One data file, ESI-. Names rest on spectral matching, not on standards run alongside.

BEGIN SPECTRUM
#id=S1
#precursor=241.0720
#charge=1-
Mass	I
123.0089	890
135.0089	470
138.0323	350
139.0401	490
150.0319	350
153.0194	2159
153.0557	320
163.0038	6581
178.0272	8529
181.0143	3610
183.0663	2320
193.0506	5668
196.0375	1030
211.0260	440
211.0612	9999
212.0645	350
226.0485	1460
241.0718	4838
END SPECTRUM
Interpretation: C11H13O6-; most likely C11H14O6 as [M-H]-. No structure assigned. Estimated probability 1.00. CE 27.5.
Assigned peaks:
139.0401: C7H7O3-
153.0194: C7H5O4-
178.0272: C9H6O4-•
181.0143: C8H5O5-
183.0663: C9H11O4-
193.0506: C10H9O4-
196.0375: C9H8O5-•
211.0260: C9H7O6-
211.0612: C10H11O5-
226.0485: C10H10O6-•
241.0718: C11H13O6- (precursor)
Candidates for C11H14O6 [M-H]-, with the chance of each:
2,3-dihydroxy-1-(4-hydroxy-3,5-dimethoxyphenyl)propan-1-one, COc1cc(C(=O)C(O)CO)cc(OC)c1O, p=41%
none of these, p=59%

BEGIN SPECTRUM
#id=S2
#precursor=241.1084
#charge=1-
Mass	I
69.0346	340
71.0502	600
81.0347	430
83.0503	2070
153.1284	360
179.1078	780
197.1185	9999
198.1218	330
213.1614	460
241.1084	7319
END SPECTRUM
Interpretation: C12H17O5-; most likely C12H18O5 as [M-H]-. No structure assigned. Estimated probability 0.96. CE 27.5.
Assigned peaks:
71.0502: C4H7O-
81.0347: C5H5O-
83.0503: C5H7O-
179.1078: C11H15O2-
197.1185: C11H17O3-
241.1084: C12H17O5- (precursor)

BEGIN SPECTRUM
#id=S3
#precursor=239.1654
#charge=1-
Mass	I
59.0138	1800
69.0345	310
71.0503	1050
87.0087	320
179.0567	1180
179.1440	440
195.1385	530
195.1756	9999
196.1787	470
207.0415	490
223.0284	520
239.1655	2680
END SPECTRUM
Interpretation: C14H23O3-; most likely C14H24O3 as [M-H]-. No structure assigned. Estimated probability 1.00. CE 27.5.
Assigned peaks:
59.0138: C2H3O2-
71.0503: C4H7O-
179.1440: C12H19O-
195.1385: C12H19O2-
195.1756: C13H23O-
239.1655: C14H23O3- (precursor)

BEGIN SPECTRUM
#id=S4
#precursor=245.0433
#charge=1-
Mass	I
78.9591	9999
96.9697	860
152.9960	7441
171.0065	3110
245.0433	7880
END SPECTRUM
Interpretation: The ion is C6H14O8P-. Estimated probability 1.00. CE 27.5.
Assigned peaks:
78.9591: O3P-
96.9697: H2O4P-
152.9960: C3H6O5P-
171.0065: C3H8O6P-
245.0433: C6H14O8P- (precursor)

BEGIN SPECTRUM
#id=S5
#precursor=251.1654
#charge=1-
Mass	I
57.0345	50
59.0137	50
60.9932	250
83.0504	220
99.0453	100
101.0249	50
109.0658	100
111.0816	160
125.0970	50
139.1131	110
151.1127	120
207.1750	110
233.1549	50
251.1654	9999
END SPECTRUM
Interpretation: C15H23O3-; most likely C15H24O3 as [M-H]-. No structure assigned. Estimated probability 0.99. CE 27.5.
Assigned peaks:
57.0345: C3H5O-
59.0137: C2H3O2-
60.9932: CHO3-
83.0504: C5H7O-
99.0453: C5H7O2-
101.0249: C4H5O3-
109.0658: C7H9O-
111.0816: C7H11O-
125.0970: C8H13O-
139.1131: C9H15O-
151.1127: C10H15O-
207.1750: C14H23O-
233.1549: C15H21O2-
251.1654: C15H23O3- (precursor)

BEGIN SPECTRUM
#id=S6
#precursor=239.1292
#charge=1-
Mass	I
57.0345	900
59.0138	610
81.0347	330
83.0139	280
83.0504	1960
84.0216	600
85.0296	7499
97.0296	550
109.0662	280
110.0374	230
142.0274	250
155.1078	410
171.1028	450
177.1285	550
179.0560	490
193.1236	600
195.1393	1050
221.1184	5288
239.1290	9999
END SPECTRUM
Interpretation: The ion is C13H19O4-. Estimated probability 1.00. CE 27.5.
Assigned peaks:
57.0345: C3H5O-
59.0138: C2H3O2-
81.0347: C5H5O-
83.0504: C5H7O-
85.0296: C4H5O2-
97.0296: C5H5O2-
155.1078: C9H15O2-
171.1028: C9H15O3-
177.1285: C12H17O-
193.1236: C12H17O2-
195.1393: C12H19O2-
221.1184: C13H17O3-
239.1290: C13H19O4- (precursor)

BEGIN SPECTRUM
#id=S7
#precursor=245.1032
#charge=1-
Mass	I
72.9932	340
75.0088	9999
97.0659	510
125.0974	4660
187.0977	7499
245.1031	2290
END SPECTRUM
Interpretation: C11H17O6-; most likely C11H18O6 as [M-H]-. No structure assigned. Estimated probability 0.99. CE 27.5.
Assigned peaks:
75.0088: C2H3O3-
97.0659: C6H9O-
125.0974: C8H13O-
187.0977: C9H15O4-
245.1031: C11H17O6- (precursor)
Candidates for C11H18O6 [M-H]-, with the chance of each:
O=C(O)CCCCCCCC(=O)OCC(=O)O (in silico), p=15%
O=C(O)CCCCCCCC(=O)OC(=O)CO (in silico), p=3%
none of these, p=82%

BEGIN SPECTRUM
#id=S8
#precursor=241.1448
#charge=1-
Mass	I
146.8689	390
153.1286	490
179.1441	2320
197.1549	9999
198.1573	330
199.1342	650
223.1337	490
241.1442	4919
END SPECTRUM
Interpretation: The ion is C13H21O4-. Estimated probability 1.00. CE 27.5.
Assigned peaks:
153.1286: C10H17O-
179.1441: C12H19O-
197.1549: C12H21O2-
199.1342: C11H19O3-
223.1337: C13H19O3-
241.1442: C13H21O4- (precursor)

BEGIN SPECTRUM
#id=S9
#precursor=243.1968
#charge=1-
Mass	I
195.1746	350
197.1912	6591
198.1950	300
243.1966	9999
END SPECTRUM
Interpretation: The ion is C14H27O3-. Estimated probability 1.00. CE 27.5.
Assigned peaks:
197.1912: C13H25O-
243.1966: C14H27O3- (precursor)

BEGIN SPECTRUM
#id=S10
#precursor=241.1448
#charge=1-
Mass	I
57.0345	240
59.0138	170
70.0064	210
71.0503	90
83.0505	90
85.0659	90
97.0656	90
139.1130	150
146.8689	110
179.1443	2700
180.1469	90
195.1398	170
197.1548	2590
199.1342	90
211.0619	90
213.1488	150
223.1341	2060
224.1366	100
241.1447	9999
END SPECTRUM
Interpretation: The ion is C13H21O4-. Likely class: Fatty Acyls. Estimated probability 1.00. CE 27.5.
Assigned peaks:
57.0345: C3H5O-
59.0138: C2H3O2-
139.1130: C9H15O-
179.1443: C12H19O-
195.1398: C12H19O2-
197.1548: C12H21O2-
223.1341: C13H19O3-
241.1447: C13H21O4- (precursor)

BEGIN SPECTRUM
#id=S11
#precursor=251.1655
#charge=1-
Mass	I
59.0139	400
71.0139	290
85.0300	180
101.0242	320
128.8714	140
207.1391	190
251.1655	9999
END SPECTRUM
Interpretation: C15H23O3-; most likely C15H24O3 as [M-H]-. No structure assigned. Estimated probability 0.86. CE 27.5.
Assigned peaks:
59.0139: C2H3O2-
71.0139: C3H3O2-
85.0300: C4H5O2-
101.0242: C4H5O3-
207.1391: C13H19O2-
251.1655: C15H23O3- (precursor)

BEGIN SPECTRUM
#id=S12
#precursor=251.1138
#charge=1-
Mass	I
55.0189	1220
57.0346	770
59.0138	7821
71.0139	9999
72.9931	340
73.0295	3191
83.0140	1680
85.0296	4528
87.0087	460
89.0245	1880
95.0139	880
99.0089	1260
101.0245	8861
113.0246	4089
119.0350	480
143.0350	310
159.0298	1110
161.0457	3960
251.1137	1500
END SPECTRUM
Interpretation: The ion is C10H19O7-. Estimated probability 1.00. CE 27.5.
Assigned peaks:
55.0189: C3H3O-
57.0346: C3H5O-
59.0138: C2H3O2-
71.0139: C3H3O2-
73.0295: C3H5O2-
83.0140: C4H3O2-
85.0296: C4H5O2-
87.0087: C3H3O3-
89.0245: C3H5O3-
95.0139: C5H3O2-
99.0089: C4H3O3-
101.0245: C4H5O3-
113.0246: C5H5O3-
119.0350: C4H7O4-
161.0457: C6H9O5-
251.1137: C10H19O7- (precursor)

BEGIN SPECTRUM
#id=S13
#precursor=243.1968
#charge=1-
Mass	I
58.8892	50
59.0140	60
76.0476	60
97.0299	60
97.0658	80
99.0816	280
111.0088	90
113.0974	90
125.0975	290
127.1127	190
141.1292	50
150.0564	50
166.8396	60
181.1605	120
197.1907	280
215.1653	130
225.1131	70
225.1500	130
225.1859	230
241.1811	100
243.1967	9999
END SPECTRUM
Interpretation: The ion is C14H27O3-. Likely class: Fatty Acyls. Estimated probability 1.00. CE 27.5.
Assigned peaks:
59.0140: C2H3O2-
97.0299: C5H5O2-
97.0658: C6H9O-
99.0816: C6H11O-
113.0974: C7H13O-
125.0975: C8H13O-
127.1127: C8H15O-
141.1292: C9H17O-
181.1605: C12H21O-
197.1907: C13H25O-
215.1653: C12H23O3-
225.1859: C14H25O2-
243.1967: C14H27O3- (precursor)

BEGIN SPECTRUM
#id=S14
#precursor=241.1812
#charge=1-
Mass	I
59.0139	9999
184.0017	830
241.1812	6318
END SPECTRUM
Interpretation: The ion is C14H25O3-. Estimated probability 0.97. CE 27.5.
Assigned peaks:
59.0139: C2H3O2-
241.1812: C14H25O3- (precursor)

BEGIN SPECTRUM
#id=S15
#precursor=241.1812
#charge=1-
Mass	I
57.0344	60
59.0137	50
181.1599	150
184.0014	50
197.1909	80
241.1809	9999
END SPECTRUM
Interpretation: The ion is C14H25O3-. Estimated probability 0.99. CE 27.5.
Assigned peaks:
57.0344: C3H5O-
59.0137: C2H3O2-
181.1599: C12H21O-
197.1909: C13H25O-
241.1809: C14H25O3- (precursor)

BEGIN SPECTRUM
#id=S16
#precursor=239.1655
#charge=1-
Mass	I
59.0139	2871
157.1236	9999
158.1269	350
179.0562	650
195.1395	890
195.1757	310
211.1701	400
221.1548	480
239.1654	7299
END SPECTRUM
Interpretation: C14H23O3-; most likely C14H24O3 as [M-H]-. No structure assigned. Estimated probability 0.99. CE 27.5.
Assigned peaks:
59.0139: C2H3O2-
157.1236: C9H17O2-
195.1395: C12H19O2-
211.1701: C13H23O2-
221.1548: C14H21O2-
239.1654: C14H23O3- (precursor)

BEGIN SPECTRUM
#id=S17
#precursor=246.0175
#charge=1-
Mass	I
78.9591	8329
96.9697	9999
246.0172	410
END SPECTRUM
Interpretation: C8H9NO6P-; most likely C8H10NO6P as [M-H]-. No structure assigned. Estimated probability 0.97. CE 27.5.
Assigned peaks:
78.9591: O3P-
96.9697: H2O4P-
246.0172: C8H9NO6P- (precursor)
Candidates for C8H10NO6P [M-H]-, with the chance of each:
Pyridoxal 5'-phosphate, Cc1ncc(COP(=O)(O)O)c(C=O)c1O, p=22%
none of these, p=78%

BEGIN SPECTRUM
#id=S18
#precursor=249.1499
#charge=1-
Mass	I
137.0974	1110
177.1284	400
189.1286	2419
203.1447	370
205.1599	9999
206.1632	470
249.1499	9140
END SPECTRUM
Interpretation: The ion is C15H21O3-. Estimated probability 1.00. CE 27.5.
Assigned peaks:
137.0974: C9H13O-
177.1284: C12H17O-
189.1286: C13H17O-
205.1599: C14H21O-
249.1499: C15H21O3- (precursor)

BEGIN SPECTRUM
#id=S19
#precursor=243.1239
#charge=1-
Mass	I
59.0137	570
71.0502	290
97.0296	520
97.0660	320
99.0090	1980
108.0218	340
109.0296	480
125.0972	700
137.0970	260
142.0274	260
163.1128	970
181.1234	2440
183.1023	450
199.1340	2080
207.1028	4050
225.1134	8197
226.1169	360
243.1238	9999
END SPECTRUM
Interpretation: [M-H]- of 4-Oxododecanedioic acid (C12H20O5); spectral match. O=C(O)CCCCCCCC(=O)CCC(=O)O Lipid shorthand: FA 12:2;O3. CE 27.5.
Assigned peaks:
59.0137: C2H3O2- acetate or sugar cross-ring ion
71.0502: C4H7O-
97.0296: C5H5O2-
99.0090: C4H3O3- from *C(=O)CCC(=O)O
125.0972: C8H13O-
163.1128: C11H15O-
181.1234: C11H17O2-
183.1023: C10H15O3-
199.1340: C11H19O3-
207.1028: C12H15O3-
225.1134: C12H17O4-
243.1238: C12H19O5- (precursor)

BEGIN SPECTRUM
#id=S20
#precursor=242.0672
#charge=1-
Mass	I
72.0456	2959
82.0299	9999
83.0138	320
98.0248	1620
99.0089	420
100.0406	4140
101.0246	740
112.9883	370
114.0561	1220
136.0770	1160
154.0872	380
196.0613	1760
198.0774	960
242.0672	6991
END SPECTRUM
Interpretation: The ion is C10H12NO6-. Estimated probability 1.00. CE 27.5.
Assigned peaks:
72.0456: C3H6NO-
82.0299: C4H4NO-
98.0248: C4H4NO2-
99.0089: C4H3O3-
100.0406: C4H6NO2-
101.0246: C4H5O3-
114.0561: C5H8NO2-
136.0770: C8H10NO-
196.0613: C9H10NO4-
198.0774: C9H12NO4-
242.0672: C10H12NO6- (precursor)

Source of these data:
Species named by the depositors: Ilex latifolia
Mass spectrometer: Q Exactive
Project: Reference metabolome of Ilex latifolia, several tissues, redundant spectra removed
